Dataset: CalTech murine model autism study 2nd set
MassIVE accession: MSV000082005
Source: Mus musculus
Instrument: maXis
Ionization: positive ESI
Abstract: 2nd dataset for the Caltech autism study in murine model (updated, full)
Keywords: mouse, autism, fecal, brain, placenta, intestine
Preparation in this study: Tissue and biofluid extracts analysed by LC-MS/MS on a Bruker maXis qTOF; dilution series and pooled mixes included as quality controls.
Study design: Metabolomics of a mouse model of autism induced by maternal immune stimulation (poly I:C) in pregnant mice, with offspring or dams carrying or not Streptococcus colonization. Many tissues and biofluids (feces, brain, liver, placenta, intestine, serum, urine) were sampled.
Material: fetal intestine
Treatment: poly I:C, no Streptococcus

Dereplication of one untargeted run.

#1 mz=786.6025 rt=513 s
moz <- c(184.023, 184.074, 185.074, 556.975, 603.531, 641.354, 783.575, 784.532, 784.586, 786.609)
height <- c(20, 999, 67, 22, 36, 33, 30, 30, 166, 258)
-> phosphatidylcholine; PC 36:2; C44H84NO8P; [M+H]+.
Fragment ions: 786.609 = C44H85NO8P+ precursor; 184.074 = C5H15NO4P+

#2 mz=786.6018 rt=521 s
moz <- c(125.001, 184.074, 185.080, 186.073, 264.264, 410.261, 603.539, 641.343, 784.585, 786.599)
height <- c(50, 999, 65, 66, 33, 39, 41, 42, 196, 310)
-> phosphatidylcholine; PC 36:2; C44H84NO8P; [M+H]+. Only the total of carbons and double bonds is known.
Fragment ions: 786.599 = C44H85NO8P+ precursor; 184.074 = C5H15NO4P+; 125.001 = C2H6O4P+

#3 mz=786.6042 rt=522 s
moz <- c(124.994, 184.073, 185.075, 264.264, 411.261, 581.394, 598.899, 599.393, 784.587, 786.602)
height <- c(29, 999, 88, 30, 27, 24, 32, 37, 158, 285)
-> [M+H]+ of PC 36:2, C44H84NO8P (rule-based lipid annotation).
Fragment ions: 786.602 = C44H85NO8P+ precursor; 184.073 = C5H15NO4P+

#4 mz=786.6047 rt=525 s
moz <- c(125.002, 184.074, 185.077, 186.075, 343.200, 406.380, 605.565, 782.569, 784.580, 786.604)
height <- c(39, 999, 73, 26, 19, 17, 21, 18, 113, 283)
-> phosphatidylcholine; PC 36:2; C44H84NO8P; [M+H]+. Sum composition; the individual chains are not resolved.
Fragment ions: 786.604 = C44H85NO8P+ precursor; 184.074 = C5H15NO4P+

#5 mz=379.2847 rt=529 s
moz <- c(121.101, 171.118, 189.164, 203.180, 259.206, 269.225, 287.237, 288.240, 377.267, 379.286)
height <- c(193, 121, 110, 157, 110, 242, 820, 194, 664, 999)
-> Composition C23H39O4+; not identified further. Confidence 0.99.
Fragment ions: 379.286 = C23H39O4+ precursor; 287.237 = C20H31O+ (loss of C3H8O3); 259.206 = C18H27O+; 203.180 = C15H23+; 189.164 = C14H21+; 171.118 = C13H15+; 121.101 = C9H13+

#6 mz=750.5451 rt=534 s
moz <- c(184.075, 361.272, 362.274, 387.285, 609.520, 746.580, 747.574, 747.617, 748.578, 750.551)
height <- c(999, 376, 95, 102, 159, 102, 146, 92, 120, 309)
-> Best ion formula, uncertain: C43H77NO7P+. Likely class: Glycerophospholipids. Confidence 0.60.
Fragment ions: 750.551 = C43H77NO7P+ precursor; 184.075 = C5H15NO4P+

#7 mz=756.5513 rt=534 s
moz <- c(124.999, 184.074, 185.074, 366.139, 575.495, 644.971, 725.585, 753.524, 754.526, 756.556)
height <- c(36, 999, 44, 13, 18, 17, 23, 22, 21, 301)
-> phosphatidylcholine; PC 34:3; C42H78NO8P; [M+H]+.
Fragment ions: 756.556 = C42H79NO8P+ precursor; 184.074 = C5H15NO4P+

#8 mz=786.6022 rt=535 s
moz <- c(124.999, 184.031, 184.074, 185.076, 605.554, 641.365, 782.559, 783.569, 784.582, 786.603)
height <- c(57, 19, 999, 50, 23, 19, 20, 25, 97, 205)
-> PC 36:2, C44H84NO8P, [M+H]+; phosphatidylcholine by its class-specific fragments.
Fragment ions: 786.603 = C44H85NO8P+ precursor; 184.074 = C5H15NO4P+; 124.999 = C2H6O4P+

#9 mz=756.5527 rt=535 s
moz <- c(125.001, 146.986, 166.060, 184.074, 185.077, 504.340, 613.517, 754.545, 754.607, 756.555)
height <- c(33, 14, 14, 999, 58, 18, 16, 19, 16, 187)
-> Lipid: PC 34:3 (C42H78NO8P, [M+H]+).
Fragment ions: 756.555 = C42H79NO8P+ precursor; 184.074 = C5H15NO4P+

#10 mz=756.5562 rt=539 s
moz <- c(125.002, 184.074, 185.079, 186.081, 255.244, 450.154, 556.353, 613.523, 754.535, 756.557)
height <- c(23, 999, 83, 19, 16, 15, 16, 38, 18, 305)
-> Level 3: PC 34:3 | C42H78NO8P | [M+H]+.
Fragment ions: 756.557 = C42H79NO8P+ precursor; 184.074 = C5H15NO4P+

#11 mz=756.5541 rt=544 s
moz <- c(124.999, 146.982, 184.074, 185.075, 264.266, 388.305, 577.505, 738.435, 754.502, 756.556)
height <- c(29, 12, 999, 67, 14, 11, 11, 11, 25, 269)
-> Fragments are those of a phosphatidylcholine. Mass fits PC 34:3, C42H78NO8P, as [M+H]+. Only the total of carbons and double bonds is known.
Fragment ions: 756.556 = C42H79NO8P+ precursor; 184.074 = C5H15NO4P+

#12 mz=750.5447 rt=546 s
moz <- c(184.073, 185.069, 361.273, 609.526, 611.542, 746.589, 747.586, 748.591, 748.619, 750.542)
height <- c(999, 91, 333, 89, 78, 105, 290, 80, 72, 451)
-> Best ion formula, uncertain: C43H77NO7P+. Likely class: Glycerophospholipids. Confidence 0.76.
Fragment ions: 750.542 = C43H77NO7P+ precursor; 611.542 = C41H71O3+; 609.526 = C41H69O3+; 361.273 = C23H37O3+; 184.073 = C5H15NO4P+

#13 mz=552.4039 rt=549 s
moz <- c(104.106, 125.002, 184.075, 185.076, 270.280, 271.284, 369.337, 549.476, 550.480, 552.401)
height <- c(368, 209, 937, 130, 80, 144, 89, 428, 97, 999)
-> Lipid: LPC 20:0 (C28H58NO7P, [M+H]+). Branching and the place of the chain on the backbone are not determined.
Fragment ions: 552.401 = C28H59NO7P+ precursor; 369.337 = C23H45O3+; 270.280 = C17H36NO+; 184.075 = C5H15NO4P+

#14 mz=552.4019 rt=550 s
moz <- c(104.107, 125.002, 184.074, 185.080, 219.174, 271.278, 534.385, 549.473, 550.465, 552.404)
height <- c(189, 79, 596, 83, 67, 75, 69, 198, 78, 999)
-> Lipid: LPC 20:0 (C28H58NO7P, [M+H]+). The spectrum gives chain length, not branching or attachment site.
Fragment ions: 552.404 = C28H59NO7P+ precursor; 219.174 = C15H23O+; 184.074 = C5H15NO4P+; 104.107 = C5H14NO+

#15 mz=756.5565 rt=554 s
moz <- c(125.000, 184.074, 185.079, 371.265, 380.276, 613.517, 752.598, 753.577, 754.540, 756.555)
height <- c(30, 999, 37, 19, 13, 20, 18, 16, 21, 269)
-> Fragments are those of a phosphatidylcholine. Mass fits PC 34:3, C42H78NO8P, as [M+H]+. Sum composition; the individual chains are not resolved.
Fragment ions: 756.555 = C42H79NO8P+ precursor; 184.074 = C5H15NO4P+

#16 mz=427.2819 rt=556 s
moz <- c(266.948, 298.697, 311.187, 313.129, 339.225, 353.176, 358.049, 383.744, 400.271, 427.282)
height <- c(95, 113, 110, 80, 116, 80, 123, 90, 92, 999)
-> Unassigned.

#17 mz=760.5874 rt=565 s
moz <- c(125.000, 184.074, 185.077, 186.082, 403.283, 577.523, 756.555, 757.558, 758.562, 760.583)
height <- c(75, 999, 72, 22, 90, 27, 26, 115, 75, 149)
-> [M+H]+ of PC 34:1, C42H82NO8P (rule-based lipid annotation).
Fragment ions: 760.583 = C42H83NO8P+ precursor; 184.074 = C5H15NO4P+; 125.000 = C2H6O4P+

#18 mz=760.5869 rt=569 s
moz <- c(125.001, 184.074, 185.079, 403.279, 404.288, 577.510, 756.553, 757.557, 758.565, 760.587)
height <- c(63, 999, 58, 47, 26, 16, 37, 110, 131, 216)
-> phosphatidylcholine; PC 34:1; C42H82NO8P; [M+H]+. Sum composition; the individual chains are not resolved.
Fragment ions: 760.587 = C42H83NO8P+ precursor; 184.074 = C5H15NO4P+; 125.001 = C2H6O4P+

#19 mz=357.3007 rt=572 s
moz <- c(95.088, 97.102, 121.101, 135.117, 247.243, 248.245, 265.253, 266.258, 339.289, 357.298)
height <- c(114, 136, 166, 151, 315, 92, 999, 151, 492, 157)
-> Level 3: C21H40O4 | [M+H]+ | MG 18:1 or isomer.
Fragment ions: 357.298 = C21H41O4+ precursor; 339.289 = C21H39O3+ (loss of H2O); 265.253 = C18H33O+ (loss of C3H8O3); 247.243 = C18H31+; 135.117 = C10H15+; 121.101 = C9H13+; 97.102 = C7H13+

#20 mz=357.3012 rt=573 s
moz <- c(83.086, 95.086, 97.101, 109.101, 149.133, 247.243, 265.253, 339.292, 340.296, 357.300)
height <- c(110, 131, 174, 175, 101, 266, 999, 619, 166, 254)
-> C21H41O4+; most likely C21H40O4 as [M+H]+. No structure assigned. Likely class: Glycerolipids. Confidence 0.97.
Fragment ions: 357.300 = C21H41O4+ precursor; 265.253 = C18H33O+ (loss of C3H8O3); 247.243 = C18H31+; 149.133 = C11H17+; 109.101 = C8H13+; 97.101 = C7H13+; 95.086 = C7H11+; 83.086 = C6H11+

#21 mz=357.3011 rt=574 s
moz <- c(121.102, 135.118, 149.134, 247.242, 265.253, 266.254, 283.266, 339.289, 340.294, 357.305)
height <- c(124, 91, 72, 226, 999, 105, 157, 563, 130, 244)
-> C21H40O4, [M+H]+: MG 18:1 or an isomer (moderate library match). Class: monoacylglycerol.
Fragment ions: 357.305 = C21H41O4+ precursor; 339.289 = C21H39O3+ (loss of H2O); 265.253 = C18H33O+ (loss of C3H8O3); 247.242 = C18H31+; 135.118 = C10H15+; 121.102 = C9H13+

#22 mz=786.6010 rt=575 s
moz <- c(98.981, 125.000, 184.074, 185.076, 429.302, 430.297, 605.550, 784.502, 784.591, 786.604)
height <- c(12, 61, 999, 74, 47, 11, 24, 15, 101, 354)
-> phosphatidylcholine; PC 36:2; C44H84NO8P; [M+H]+. Sum composition; the individual chains are not resolved.
Fragment ions: 786.604 = C44H85NO8P+ precursor; 429.302 = C27H41O4+; 184.074 = C5H15NO4P+; 125.000 = C2H6O4P+

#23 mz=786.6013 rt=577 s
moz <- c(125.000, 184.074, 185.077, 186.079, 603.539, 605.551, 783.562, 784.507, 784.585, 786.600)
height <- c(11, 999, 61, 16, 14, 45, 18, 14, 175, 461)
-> Level 3: PC 36:2 | C44H84NO8P | [M+H]+. Sum composition; the individual chains are not resolved.
Fragment ions: 786.600 = C44H85NO8P+ precursor; 605.551 = C39H73O4+; 184.074 = C5H15NO4P+

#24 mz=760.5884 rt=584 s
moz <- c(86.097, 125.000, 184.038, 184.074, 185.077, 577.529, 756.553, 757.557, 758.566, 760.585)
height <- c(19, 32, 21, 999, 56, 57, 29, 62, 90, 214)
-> Level 3: PC 34:1 | C42H82NO8P | [M+H]+.
Fragment ions: 760.585 = C42H83NO8P+ precursor; 184.074 = C5H15NO4P+

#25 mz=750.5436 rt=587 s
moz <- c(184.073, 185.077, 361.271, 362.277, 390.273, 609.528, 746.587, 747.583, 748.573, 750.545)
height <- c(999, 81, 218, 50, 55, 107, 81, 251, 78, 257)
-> Best ion formula, uncertain: C43H77NO7P+. Likely class: Glycerophospholipids. Confidence 0.81.
Fragment ions: 750.545 = C43H77NO7P+ precursor; 609.528 = C41H69O3+; 184.073 = C5H15NO4P+

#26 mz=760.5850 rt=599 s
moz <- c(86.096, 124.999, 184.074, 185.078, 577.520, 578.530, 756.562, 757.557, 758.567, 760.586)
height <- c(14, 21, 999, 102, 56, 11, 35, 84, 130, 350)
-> Fragments are those of a phosphatidylcholine. Mass fits PC 34:1, C42H82NO8P, as [M+H]+. Sum composition; the individual chains are not resolved.
Fragment ions: 760.586 = C42H83NO8P+ precursor; 577.520 = C37H69O4+; 184.074 = C5H15NO4P+

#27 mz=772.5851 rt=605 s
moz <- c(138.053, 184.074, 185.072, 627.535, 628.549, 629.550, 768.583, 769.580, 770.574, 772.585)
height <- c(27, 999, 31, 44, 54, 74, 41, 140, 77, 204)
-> Composition C43H83NO8P+; not identified further. Likely class: Glycerophospholipids. Confidence 0.91.
Fragment ions: 772.585 = C43H83NO8P+ precursor; 629.550 = C41H73O4+; 627.535 = C41H71O4+; 184.074 = C5H15NO4P+

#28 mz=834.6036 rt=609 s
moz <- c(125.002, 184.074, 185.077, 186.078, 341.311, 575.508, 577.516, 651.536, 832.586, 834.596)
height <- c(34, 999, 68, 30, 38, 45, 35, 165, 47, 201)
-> phosphatidylcholine; PC 40:6; C48H84NO8P; [M+H]+.
Fragment ions: 834.596 = C48H85NO8P+ precursor; 184.074 = C5H15NO4P+

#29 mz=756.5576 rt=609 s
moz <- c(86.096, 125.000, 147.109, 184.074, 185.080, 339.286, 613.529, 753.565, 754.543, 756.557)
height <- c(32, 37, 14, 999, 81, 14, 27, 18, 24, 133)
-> Fragments are those of a phosphatidylcholine. Mass fits PC 34:3, C42H78NO8P, as [M+H]+. Only the total of carbons and double bonds is known.
Fragment ions: 756.557 = C42H79NO8P+ precursor; 184.074 = C5H15NO4P+

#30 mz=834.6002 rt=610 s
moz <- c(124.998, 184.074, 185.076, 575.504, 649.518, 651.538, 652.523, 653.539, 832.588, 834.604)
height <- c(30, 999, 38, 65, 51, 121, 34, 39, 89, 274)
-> Fragments are those of a phosphatidylcholine. Mass fits PC 40:6, C48H84NO8P, as [M+H]+. Only the total of carbons and double bonds is known.
Fragment ions: 834.604 = C48H85NO8P+ precursor; 651.538 = C43H71O4+; 575.504 = C37H67O4+; 184.074 = C5H15NO4P+

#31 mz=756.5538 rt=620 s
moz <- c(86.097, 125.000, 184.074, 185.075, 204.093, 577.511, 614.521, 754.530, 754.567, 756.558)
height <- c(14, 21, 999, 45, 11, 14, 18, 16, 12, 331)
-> Lipid: PC 34:3 (C42H78NO8P, [M+H]+). Sum composition; the individual chains are not resolved.
Fragment ions: 756.558 = C42H79NO8P+ precursor; 184.074 = C5H15NO4P+

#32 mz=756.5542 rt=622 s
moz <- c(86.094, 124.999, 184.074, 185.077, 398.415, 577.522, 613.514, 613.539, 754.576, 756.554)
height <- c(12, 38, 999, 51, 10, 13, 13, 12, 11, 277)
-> Fragments are those of a phosphatidylcholine. Mass fits PC 34:3, C42H78NO8P, as [M+H]+.
Fragment ions: 756.554 = C42H79NO8P+ precursor; 184.074 = C5H15NO4P+

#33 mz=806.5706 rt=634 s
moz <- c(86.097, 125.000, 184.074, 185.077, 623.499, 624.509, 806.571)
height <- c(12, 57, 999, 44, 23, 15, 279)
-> phosphatidylcholine; PC 38:6; C46H80NO8P; [M+H]+.
Fragment ions: 806.571 = C46H81NO8P+ precursor; 184.074 = C5H15NO4P+; 125.000 = C2H6O4P+

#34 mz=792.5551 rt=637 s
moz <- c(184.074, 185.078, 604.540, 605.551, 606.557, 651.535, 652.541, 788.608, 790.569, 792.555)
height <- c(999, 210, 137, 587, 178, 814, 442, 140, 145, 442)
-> Composition C45H79NO8P+; not identified further. Likely class: Glycerophospholipids. Confidence 0.97.
Fragment ions: 792.555 = C45H79NO8P+ precursor; 651.535 = C43H71O4+; 605.551 = C39H73O4+; 184.074 = C5H15NO4P+

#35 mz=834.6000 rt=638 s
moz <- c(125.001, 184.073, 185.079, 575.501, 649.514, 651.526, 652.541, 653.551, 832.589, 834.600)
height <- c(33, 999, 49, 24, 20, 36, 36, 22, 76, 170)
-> [M+H]+ of PC 40:6, C48H84NO8P (rule-based lipid annotation). Sum composition; the individual chains are not resolved.
Fragment ions: 834.600 = C48H85NO8P+ precursor; 184.073 = C5H15NO4P+

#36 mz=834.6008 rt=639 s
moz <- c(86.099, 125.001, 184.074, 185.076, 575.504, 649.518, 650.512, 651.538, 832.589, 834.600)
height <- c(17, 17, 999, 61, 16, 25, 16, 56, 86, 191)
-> Fragments are those of a phosphatidylcholine. Mass fits PC 40:6, C48H84NO8P, as [M+H]+. Only the total of carbons and double bonds is known.
Fragment ions: 834.600 = C48H85NO8P+ precursor; 651.538 = C43H71O4+; 184.074 = C5H15NO4P+

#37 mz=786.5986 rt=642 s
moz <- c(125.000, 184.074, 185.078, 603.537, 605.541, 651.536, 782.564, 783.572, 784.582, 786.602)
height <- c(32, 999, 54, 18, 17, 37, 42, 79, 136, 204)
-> Fragments are those of a phosphatidylcholine. Mass fits PC 36:2, C44H84NO8P, as [M+H]+. Sum composition; the individual chains are not resolved.
Fragment ions: 786.602 = C44H85NO8P+ precursor; 184.074 = C5H15NO4P+

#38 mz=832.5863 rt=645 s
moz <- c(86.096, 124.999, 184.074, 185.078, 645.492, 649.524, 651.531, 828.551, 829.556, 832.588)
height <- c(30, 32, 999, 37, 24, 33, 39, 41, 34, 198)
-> Lipid: PC 40:7 (C48H82NO8P, [M+H]+).
Fragment ions: 832.588 = C48H83NO8P+ precursor; 184.074 = C5H15NO4P+
